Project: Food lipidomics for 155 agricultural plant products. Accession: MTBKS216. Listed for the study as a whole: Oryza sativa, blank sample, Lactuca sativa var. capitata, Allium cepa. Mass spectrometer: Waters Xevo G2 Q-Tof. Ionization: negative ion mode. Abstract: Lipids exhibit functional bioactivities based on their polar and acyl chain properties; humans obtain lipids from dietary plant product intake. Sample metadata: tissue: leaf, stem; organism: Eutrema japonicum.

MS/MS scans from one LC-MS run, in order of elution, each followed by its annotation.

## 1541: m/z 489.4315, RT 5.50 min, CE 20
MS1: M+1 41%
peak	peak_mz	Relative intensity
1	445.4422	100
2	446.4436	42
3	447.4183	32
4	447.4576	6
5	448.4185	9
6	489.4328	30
Ion C32H57O3-, likely [M-H]- of C32H58O3; structure open. Likely class: Pyrans. Estimated probability 1.00.
Structure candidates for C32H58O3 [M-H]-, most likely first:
CCCCCCCCCCCCCCCCCCCCCCCCCCCc1cc(O)cc(=O)o1 (in silico) 15%
isotenuifolide, C=C1OC(=O)C(=CCCCCCCCCCCCCCCCCCCCCCCCCCC)C1O 3%
none of these 82%
Peak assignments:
445.4422 C31H57O- loss of CO2
447.4183 C30H55O2- loss of C2H2O
489.4328 C32H57O3- precursor

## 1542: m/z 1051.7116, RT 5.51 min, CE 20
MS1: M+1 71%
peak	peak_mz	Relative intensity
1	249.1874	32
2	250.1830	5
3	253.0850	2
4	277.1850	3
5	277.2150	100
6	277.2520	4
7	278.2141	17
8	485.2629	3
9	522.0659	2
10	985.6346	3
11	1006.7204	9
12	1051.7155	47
Not annotated.

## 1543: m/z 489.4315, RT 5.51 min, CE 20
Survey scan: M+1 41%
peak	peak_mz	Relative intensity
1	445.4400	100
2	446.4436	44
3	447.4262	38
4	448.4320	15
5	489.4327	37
Ion C32H57O3-, likely [M-H]- of C32H58O3; structure open. Likely class: Pyrans. Estimated probability 1.00.
Structure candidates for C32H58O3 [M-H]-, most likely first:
CCCCCCCCCCCCCCCCCCCCCCCCCCCc1cc(O)cc(=O)o1 (in silico) 15%
isotenuifolide, C=C1OC(=O)C(=CCCCCCCCCCCCCCCCCCCCCCCCCCC)C1O 3%
none of these 82%
Peak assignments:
445.4400 C31H57O- loss of CO2
489.4327 C32H57O3- precursor

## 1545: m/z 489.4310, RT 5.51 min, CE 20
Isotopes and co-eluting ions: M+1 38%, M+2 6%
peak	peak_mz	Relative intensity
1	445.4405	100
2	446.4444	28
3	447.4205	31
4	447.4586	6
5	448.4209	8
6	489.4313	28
Ion C32H57O3-, likely [M-H]- of C32H58O3; structure open. Likely class: Pyrans. Estimated probability 1.00.
Structure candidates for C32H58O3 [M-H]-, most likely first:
CCCCCCCCCCCCCCCCCCCCCCCCCCCc1cc(O)cc(=O)o1 (in silico) 15%
isotenuifolide, C=C1OC(=O)C(=CCCCCCCCCCCCCCCCCCCCCCCCCCC)C1O 3%
none of these 82%
Peak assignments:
445.4405 C31H57O- loss of CO2
447.4205 C30H55O2- loss of C2H2O
489.4313 C32H57O3- precursor

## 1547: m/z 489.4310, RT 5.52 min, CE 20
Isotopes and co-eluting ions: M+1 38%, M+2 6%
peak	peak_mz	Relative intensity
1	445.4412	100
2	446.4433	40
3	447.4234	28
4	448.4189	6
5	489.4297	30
Ion C32H57O3-, likely [M-H]- of C32H58O3; structure open. Likely class: Pyrans. Estimated probability 1.00.
Structure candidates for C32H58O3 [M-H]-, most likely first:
CCCCCCCCCCCCCCCCCCCCCCCCCCCc1cc(O)cc(=O)o1 (in silico) 15%
isotenuifolide, C=C1OC(=O)C(=CCCCCCCCCCCCCCCCCCCCCCCCCCC)C1O 3%
none of these 82%
Peak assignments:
445.4412 C31H57O- loss of CO2
447.4234 C30H55O2- loss of C2H2O
489.4297 C32H57O3- precursor

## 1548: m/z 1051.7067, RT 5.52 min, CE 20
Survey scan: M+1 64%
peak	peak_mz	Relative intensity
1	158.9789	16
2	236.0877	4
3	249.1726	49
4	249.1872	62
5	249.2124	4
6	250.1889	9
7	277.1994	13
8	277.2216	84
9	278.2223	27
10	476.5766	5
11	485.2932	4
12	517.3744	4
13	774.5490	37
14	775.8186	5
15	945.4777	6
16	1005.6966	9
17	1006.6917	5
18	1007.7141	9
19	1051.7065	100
No annotation.

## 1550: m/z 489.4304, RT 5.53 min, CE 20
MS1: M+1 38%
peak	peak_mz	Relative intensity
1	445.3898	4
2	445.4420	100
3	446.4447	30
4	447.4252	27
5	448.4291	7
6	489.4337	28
Ion C32H57O3-, likely [M-H]- of C32H58O3; structure open. Likely class: Pyrans. Estimated probability 1.00.
Structure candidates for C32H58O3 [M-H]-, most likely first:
CCCCCCCCCCCCCCCCCCCCCCCCCCCc1cc(O)cc(=O)o1 (in silico) 15%
isotenuifolide, C=C1OC(=O)C(=CCCCCCCCCCCCCCCCCCCCCCCCCCC)C1O 3%
none of these 82%
Peak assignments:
445.4420 C31H57O- loss of CO2
489.4337 C32H57O3- precursor

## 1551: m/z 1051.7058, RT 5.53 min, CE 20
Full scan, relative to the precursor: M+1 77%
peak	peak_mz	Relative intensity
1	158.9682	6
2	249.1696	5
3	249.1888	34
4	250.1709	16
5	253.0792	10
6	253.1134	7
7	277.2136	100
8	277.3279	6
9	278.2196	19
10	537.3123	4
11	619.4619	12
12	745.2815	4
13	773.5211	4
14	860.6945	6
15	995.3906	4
Unassigned.

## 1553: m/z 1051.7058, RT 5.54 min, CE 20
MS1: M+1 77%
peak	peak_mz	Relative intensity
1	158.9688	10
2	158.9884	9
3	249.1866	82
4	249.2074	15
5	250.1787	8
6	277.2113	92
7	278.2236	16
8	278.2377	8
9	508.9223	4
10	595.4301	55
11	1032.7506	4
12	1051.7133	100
No confident match or formula.

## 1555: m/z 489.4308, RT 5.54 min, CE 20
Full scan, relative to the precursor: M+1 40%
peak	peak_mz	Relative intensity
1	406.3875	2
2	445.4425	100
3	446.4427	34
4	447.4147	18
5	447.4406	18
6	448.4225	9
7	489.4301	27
Unknown.

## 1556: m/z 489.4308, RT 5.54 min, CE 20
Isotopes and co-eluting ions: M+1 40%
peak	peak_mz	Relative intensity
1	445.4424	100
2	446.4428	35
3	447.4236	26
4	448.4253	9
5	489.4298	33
Ion C32H57O3-, likely [M-H]- of C32H58O3; structure open. Likely class: Pyrans. Estimated probability 1.00.
Structure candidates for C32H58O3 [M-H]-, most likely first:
CCCCCCCCCCCCCCCCCCCCCCCCCCCc1cc(O)cc(=O)o1 (in silico) 15%
isotenuifolide, C=C1OC(=O)C(=CCCCCCCCCCCCCCCCCCCCCCCCCCC)C1O 3%
none of these 82%
Peak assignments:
445.4424 C31H57O- loss of CO2
447.4236 C30H55O2- loss of C2H2O
489.4298 C32H57O3- precursor

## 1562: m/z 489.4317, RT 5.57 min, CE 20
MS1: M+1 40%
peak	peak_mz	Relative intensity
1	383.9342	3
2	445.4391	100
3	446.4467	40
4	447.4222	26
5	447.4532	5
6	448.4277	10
Ion C32H57O3-, likely [M-H]- of C32H58O3; structure open. Likely class: Pyrans. Estimated probability 1.00.
Structure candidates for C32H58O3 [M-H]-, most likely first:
CCCCCCCCCCCCCCCCCCCCCCCCCCCc1cc(O)cc(=O)o1 (in silico) 15%
isotenuifolide, C=C1OC(=O)C(=CCCCCCCCCCCCCCCCCCCCCCCCCCC)C1O 3%
none of these 82%
Peak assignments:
445.4391 C31H57O- loss of CO2
447.4222 C30H55O2- loss of C2H2O

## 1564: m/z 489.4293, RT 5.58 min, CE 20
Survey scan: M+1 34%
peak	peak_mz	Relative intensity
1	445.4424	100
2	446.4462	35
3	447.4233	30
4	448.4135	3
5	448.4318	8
Ion C32H57O3-, likely [M-H]- of C32H58O3; structure open. Likely class: Pyrans. Estimated probability 1.00.
Structure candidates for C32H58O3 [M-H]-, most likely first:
CCCCCCCCCCCCCCCCCCCCCCCCCCCc1cc(O)cc(=O)o1 (in silico) 15%
isotenuifolide, C=C1OC(=O)C(=CCCCCCCCCCCCCCCCCCCCCCCCCCC)C1O 3%
none of these 82%
Peak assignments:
445.4424 C31H57O- loss of CO2
447.4233 C30H55O2- loss of C2H2O

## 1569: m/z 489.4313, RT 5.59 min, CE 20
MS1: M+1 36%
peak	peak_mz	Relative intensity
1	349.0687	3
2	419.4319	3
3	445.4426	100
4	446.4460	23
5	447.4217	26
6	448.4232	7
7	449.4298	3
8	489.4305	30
Ion C32H57O3-, likely [M-H]- of C32H58O3; structure open. Likely class: Pyrans. Estimated probability 1.00.
Structure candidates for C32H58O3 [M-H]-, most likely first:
CCCCCCCCCCCCCCCCCCCCCCCCCCCc1cc(O)cc(=O)o1 (in silico) 15%
isotenuifolide, C=C1OC(=O)C(=CCCCCCCCCCCCCCCCCCCCCCCCCCC)C1O 3%
none of these 82%
Peak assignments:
445.4426 C31H57O- loss of CO2
447.4217 C30H55O2- loss of C2H2O
489.4305 C32H57O3- precursor

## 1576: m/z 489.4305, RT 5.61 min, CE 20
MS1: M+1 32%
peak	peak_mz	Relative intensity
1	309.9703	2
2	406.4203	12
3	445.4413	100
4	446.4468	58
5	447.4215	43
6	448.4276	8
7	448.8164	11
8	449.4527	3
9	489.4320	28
Ion C32H57O3-, likely [M-H]- of C32H58O3; structure open. Likely class: Pyrans. Estimated probability 0.99.
Structure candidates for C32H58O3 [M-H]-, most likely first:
CCCCCCCCCCCCCCCCCCCCCCCCCCCc1cc(O)cc(=O)o1 (in silico) 15%
isotenuifolide, C=C1OC(=O)C(=CCCCCCCCCCCCCCCCCCCCCCCCCCC)C1O 3%
none of these 82%
Peak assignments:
445.4413 C31H57O- loss of CO2
447.4215 C30H55O2- loss of C2H2O
489.4320 C32H57O3- precursor

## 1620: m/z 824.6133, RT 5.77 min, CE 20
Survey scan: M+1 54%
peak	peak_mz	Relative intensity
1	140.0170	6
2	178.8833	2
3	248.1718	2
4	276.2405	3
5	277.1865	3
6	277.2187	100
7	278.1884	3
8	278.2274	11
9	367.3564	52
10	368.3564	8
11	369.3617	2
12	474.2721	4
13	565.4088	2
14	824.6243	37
Ion C47H87NO8P-, likely [M-H]- of C47H88NO8P; structure open. Estimated probability 0.99.
Peak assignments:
277.2187 C18H29O2-
367.3564 C24H47O2-
824.6243 C47H87NO8P- precursor

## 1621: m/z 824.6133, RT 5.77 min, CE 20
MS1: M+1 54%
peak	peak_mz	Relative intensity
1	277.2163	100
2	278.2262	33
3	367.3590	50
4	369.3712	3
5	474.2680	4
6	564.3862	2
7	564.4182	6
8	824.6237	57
Ion C47H87NO8P-, likely [M-H]- of C47H88NO8P; structure open. Likely class: Glycerophospholipids. Estimated probability 0.98.
Peak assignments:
277.2163 C18H29O2-
367.3590 C24H47O2-
564.4182 C33H59NO4P-
824.6237 C47H87NO8P- precursor

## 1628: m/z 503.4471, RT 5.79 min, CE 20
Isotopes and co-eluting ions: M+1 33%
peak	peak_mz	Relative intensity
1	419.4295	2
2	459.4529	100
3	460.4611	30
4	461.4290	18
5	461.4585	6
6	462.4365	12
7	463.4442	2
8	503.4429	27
Unassigned.
